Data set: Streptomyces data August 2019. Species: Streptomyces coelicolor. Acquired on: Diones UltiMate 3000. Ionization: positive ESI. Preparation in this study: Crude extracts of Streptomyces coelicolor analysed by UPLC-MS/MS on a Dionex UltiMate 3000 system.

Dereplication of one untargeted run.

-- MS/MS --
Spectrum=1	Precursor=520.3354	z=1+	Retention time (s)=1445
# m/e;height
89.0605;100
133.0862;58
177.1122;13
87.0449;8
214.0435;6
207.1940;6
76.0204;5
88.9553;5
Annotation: undecaethylene glycol, OCCOCCOCCOCCOCCOCCOCCOCCOCCOCCOCCO; C22H46O12, [M+NH4]+. No standard was run. Likely class: Organooxygen compounds. (p = 0.95).
Candidates for C22H46O12 [M+NH4]+, with the chance of each: undecaethylene glycol, OCCOCCOCCOCCOCCOCCOCCOCCOCCOCCOCCO (95%); something else (5%)
Peak formulas, by exact mass: 133.0862 = C6H13O3+; 89.0605 = C4H9O2+; 87.0449 = C4H7O2+

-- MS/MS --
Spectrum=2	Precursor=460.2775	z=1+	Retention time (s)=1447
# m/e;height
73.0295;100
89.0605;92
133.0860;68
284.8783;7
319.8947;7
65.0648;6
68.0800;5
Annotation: C19H42NO11+; most likely C19H38O11 as [M+NH4]+. No structure assigned. Likely class: Carboxylic acids and derivatives. (p = 0.94).
Candidates for C19H38O11 [M+NH4]+, with the chance of each: O=COCCOCCOCCOCCOCCOCCOCCOCCOCCO (in silico) (21%); something else (79%)
Peak formulas, by exact mass: 133.0860 = C6H13O3+; 89.0605 = C4H9O2+; 73.0295 = C3H5O2+

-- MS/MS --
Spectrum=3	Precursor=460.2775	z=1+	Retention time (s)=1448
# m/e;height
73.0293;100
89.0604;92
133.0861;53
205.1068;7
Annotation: C19H42NO11+; most likely C19H38O11 as [M+NH4]+. No structure assigned. Likely class: Carboxylic acids and derivatives. (p = 0.96).
Candidates for C19H38O11 [M+NH4]+, with the chance of each: O=COCCOCCOCCOCCOCCOCCOCCOCCOCCO (in silico) (21%); something else (79%)
Peak formulas, by exact mass: 133.0861 = C6H13O3+; 89.0604 = C4H9O2+; 73.0293 = C3H5O2+

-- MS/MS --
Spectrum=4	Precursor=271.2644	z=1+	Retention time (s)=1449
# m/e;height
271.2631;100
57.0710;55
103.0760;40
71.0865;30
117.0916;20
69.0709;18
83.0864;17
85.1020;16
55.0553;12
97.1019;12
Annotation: C17H35O2+; most likely C17H34O2 as [M+H]+. No structure assigned. Likely class: Fatty Acyls. (p = 0.99).
Candidates for C17H34O2 [M+H]+, with the chance of each: Methyl hexadecanoate, CCCCCCCCCCCCCCCC(=O)OC (38%); something else (62%)
Peak formulas, by exact mass: 271.2631 = C17H35O2+ (precursor); 117.0916 = C6H13O2+ (loss of C11H22); 103.0760 = C5H11O2+ (loss of C12H24); 97.1019 = C7H13+ (loss of C10H22O2); 85.1020 = C6H13+ (loss of C11H22O2); 83.0864 = C6H11+ (loss of C11H24O2); 71.0865 = C5H11+; 69.0709 = C5H9+; 57.0710 = C4H9+; 55.0553 = C4H7+

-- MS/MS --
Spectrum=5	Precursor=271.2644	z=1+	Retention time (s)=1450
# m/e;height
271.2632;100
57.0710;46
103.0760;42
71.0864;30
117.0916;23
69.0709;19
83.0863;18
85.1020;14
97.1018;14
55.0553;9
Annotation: C17H35O2+; most likely C17H34O2 as [M+H]+. No structure assigned. Likely class: Fatty Acyls. (p = 0.99).
Candidates for C17H34O2 [M+H]+, with the chance of each: Methyl hexadecanoate, CCCCCCCCCCCCCCCC(=O)OC (38%); something else (62%)
Peak formulas, by exact mass: 271.2632 = C17H35O2+ (precursor); 117.0916 = C6H13O2+ (loss of C11H22); 103.0760 = C5H11O2+ (loss of C12H24); 97.1018 = C7H13+ (loss of C10H22O2); 85.1020 = C6H13+ (loss of C11H22O2); 83.0863 = C6H11+ (loss of C11H24O2); 71.0864 = C5H11+; 69.0709 = C5H9+; 57.0710 = C4H9+; 55.0553 = C4H7+
